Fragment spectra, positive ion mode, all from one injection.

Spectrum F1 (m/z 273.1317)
107.0485; 70 C7H7O+
115.0382; 24
121.0641; 82 C8H9O+
135.0797; 31
139.0746; 39
145.0642; 25
149.0590; 549 C9H9O2+
163.0744; 134 C10H11O2+
167.0694; 310 C9H11O3+
177.0901; 22
181.0849; 398 C10H13O3+
191.0692; 142 C11H11O3+
195.1005; 29
205.0849; 80 C12H13O3+
209.0797; 213 C11H13O4+
223.0952; 999 C12H15O4+
Call: Likely formula C13H20O6 ([M+H]+, ion C13H21O6+). Eluted at 5.4 min.

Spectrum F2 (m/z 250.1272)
59.0491; 76 C3H7O+
87.0435; 114 C4H7O2+
101.0592; 999 C5H9O2+
129.0538; 736 C6H9O3+
136.1114; 25
173.1160; 23
183.1010; 22
201.0745; 79 C9H13O5+
218.0799; 31
232.1309; 27
232.1671; 28
Call: Likely formula C10H16O6 ([M+NH4]+, ion C10H20NO6+). Eluted at 5.4 min.

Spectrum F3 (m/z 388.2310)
107.0851; 432 C8H11+
109.0642; 276 C7H9O+
121.1008; 206
123.0800; 230 C8H11O+
131.0848; 277 C10H11+
135.0798; 613 C9H11O+
145.1005; 251 C11H13+
147.1160; 852 C11H15+
149.0954; 814 C10H13O+
169.0852; 393 C9H13O3+
189.1263; 999 C13H17O+
207.1371; 303 C13H19O2+
289.1417; 220 C17H21O4+
293.1369; 224 C16H21O5+
307.1160; 205
307.1526; 317 C17H23O5+
321.1320; 223
325.1264; 202
335.1466; 376
353.1201; 291
353.1574; 552
371.1718; 223
Call: Likely formula C19H30O7 ([M+NH4]+, ion C19H34NO7+). Eluted at 5.4 min.

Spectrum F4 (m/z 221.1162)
59.0491; 297 C3H7O+
69.0696; 97 C5H9+
87.0799; 171 C5H11O+
105.0693; 75 C8H9+
107.0486; 198 C7H7O+
109.0643; 94 C7H9O+
119.0848; 88 C9H11+
133.1004; 127 C10H13+
135.0797; 61 C9H11O+
137.0592; 65 C8H9O2+
147.0795; 93 C10H11O+
147.1161; 68 C11H15+
157.1003; 63 C12H13+
161.0588; 79 C10H9O2+
161.0952; 245 C11H13O+
163.0744; 132 C10H11O2+
175.0747; 74 C11H11O2+
175.1108; 210 C12H15O+
179.1056; 317 C11H15O2+
193.1211; 112 C12H17O2+
203.1054; 235 C13H15O2+
221.1146; 999 C13H17O3+ precursor
Call: Ion formula C13H17O3+; adduct and structure open. Eluted at 5.4 min.

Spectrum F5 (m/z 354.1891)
80.0490; 133 C5H6N+
88.0388; 370 C3H6NO2+
95.0850; 264 C7H11+
102.0544; 62 C4H8NO2+
140.0698; 102 C7H10NO2+
155.1059; 70 C9H15O2+
157.1002; 61 C12H13+
161.0951; 73 C11H13O+
166.0853; 87 C9H12NO2+
175.1107; 91 C12H15O+
202.1214; 147 C13H16NO+
203.1056; 110 C13H15O2+
205.1213; 79 C13H17O2+
230.1158; 70
234.1474; 137 C14H20NO2+
262.1423; 187 C15H20NO3+
294.1682; 639 C16H24NO4+
301.1422; 62 C18H21O4+
319.1524; 109 C18H23O5+
322.1635; 82 C17H24NO5+
337.1629; 131 C18H25O6+
354.1895; 999 C18H28NO6+ precursor
Call: Ion formula C18H28NO6+; adduct and structure open. Eluted at 5.5 min.

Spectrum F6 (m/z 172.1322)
67.0540; 68 C5H7+
88.0388; 999 C3H6NO2+
109.1006; 145 C8H13+
130.0856; 420 C6H12NO2+
155.1058; 25
172.1322; 225 C9H18NO2+ precursor
Call: Ion formula C9H18NO2+; adduct and structure open. Eluted at 5.4 min.

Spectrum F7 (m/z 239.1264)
109.0642; 123 C7H9O+
111.0434; 999 C6H7O2+
111.0798; 328 C7H11O+
119.0849; 110 C9H11+
121.1004; 145
123.0432; 167 C7H7O2+
123.0797; 180 C8H11O+
133.1005; 136 C10H13+
137.0953; 125 C9H13O+
151.0381; 231 C8H7O3+
161.0950; 181 C11H13O+
175.1107; 126 C12H15O+
179.0694; 119 C10H11O3+
179.1055; 258 C11H15O2+
183.0642; 200 C9H11O4+
189.0900; 141 C12H13O2+
193.1211; 264 C12H17O2+
197.1161; 172 C11H17O3+
203.1054; 120 C13H15O2+
207.1001; 128 C12H15O3+
221.1157; 330 C13H17O3+
239.1279; 785 C13H19O4+ precursor
Call: Ion formula C13H19O4+; adduct and structure open. Eluted at 5.5 min.

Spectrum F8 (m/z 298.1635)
93.0694; 81 C7H9+
104.0700; 389
111.0798; 172 C7H11O+
133.1007; 120 C10H13+
153.0901; 893 C9H13O2+
173.1317; 127 C13H17+
175.1107; 152 C12H15O+
177.0875; 77
177.1006; 75
179.1055; 109 C11H15O2+
189.1263; 123 C13H17O+
193.1221; 85 C12H17O2+
195.0905; 616
203.1054; 218 C13H15O2+
205.0833; 133
217.1209; 220 C14H17O2+
221.1160; 179 C13H17O3+
235.1317; 565 C14H19O3+
245.1155; 203 C15H17O3+
263.1263; 774 C15H19O4+
280.1533; 79 C15H22NO4+
281.1367; 999 C15H21O5+
Call: Ion formula C15H24NO5+; adduct and structure open. Eluted at 5.4 min.

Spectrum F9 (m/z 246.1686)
81.0693; 24
91.0536; 22
93.0694; 22
95.0849; 26
101.0228; 28
105.0694; 22
107.0849; 42 C8H11+
109.1005; 23
111.0435; 31
111.0799; 52 C7H11O+
111.1160; 36
123.1162; 32
133.1004; 81 C10H13+
147.1160; 92 C11H15+
151.1109; 79 C10H15O+
165.1264; 121 C11H17O+
175.1110; 29
179.1055; 35
183.1370; 601 C11H19O2+
193.1212; 73 C12H17O2+
196.1320; 35
211.1316; 999 C12H19O3+
Call: Likely formula C12H20O4 ([M+NH4]+, ion C12H24NO4+). Eluted at 5.4 min.

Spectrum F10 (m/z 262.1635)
95.0850; 35
107.0849; 64 C8H11+
111.0434; 700 C6H7O2+
121.1004; 115
131.0848; 82 C10H11+
143.0695; 49 C7H11O3+
149.0952; 616 C10H13O+
153.0539; 34
167.0695; 42 C9H11O3+
167.1056; 125 C10H15O2+
177.0899; 172 C11H13O2+
181.1211; 176 C11H17O2+
185.0800; 93 C9H13O4+
195.1005; 999 C11H15O3+
202.0847; 73
203.0900; 53 C9H15O5+
213.1107; 112 C11H17O4+
227.1263; 581 C12H19O4+
234.1107; 39
244.0946; 39
245.0995; 40
245.1364; 34
Call: Likely formula C12H20O5 ([M+NH4]+, ion C12H24NO5+). Eluted at 5.4 min.

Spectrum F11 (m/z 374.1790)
99.0436; 208 C5H7O2+
109.0644; 266 C7H9O+
123.0799; 204 C8H11O+
149.0590; 274 C9H9O2+
169.0851; 373 C9H13O3+
195.0999; 193 C11H15O3+
219.1000; 205
233.1157; 231 C14H17O3+
251.1267; 236 C14H19O4+
261.1109; 292 C15H17O4+
279.1212; 485 C15H19O5+
289.1059; 206 C16H17O5+
293.1367; 453 C16H21O5+
297.1314; 308 C15H21O6+
307.1161; 550 C16H19O6+
311.1468; 286 C16H23O6+
321.1310; 344 C17H21O6+
321.1677; 293
325.1270; 355 C16H21O7+
339.1417; 999 C17H23O7+
339.1793; 194
357.1525; 518 C17H25O8+
Call: Likely formula C17H24O8 ([M+NH4]+, ion C17H28NO8+). Eluted at 5.4 min.

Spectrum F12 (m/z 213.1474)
71.0488; 211 C4H7O+
81.0695; 201 C6H9+
93.0694; 318 C7H9+
95.0486; 315 C6H7O+
95.0849; 293 C7H11+
97.0642; 285 C6H9O+
99.0435; 999 C5H7O2+
107.0849; 345 C8H11+
119.0848; 397 C9H11+
121.0640; 208
121.1005; 632
123.0797; 272 C8H11O+
135.0797; 370 C9H11O+
135.1161; 763 C10H15+
137.0953; 198 C9H13O+
139.1110; 267 C9H15O+
153.0901; 393 C9H13O2+
163.0742; 241
163.1107; 254 C11H15O+
177.1263; 328 C12H17O+
181.0850; 210
195.1369; 247 C12H19O2+
Call: Likely formula C12H20O3 ([M+H]+, ion C12H21O3+). Eluted at 5.3 min.

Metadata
Listed for the study as a whole: environmental samples, Synechococcus
Acquired on: Q Exactive Plus
Preparation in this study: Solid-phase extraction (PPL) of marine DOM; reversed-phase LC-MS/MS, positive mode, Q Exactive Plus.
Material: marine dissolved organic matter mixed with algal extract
Method: positive mode MS2, Q Exactive Plus
Project: DOM Inter-Laboratory-LCMS-2021-Lab030
Tags: DOM, Interlab study
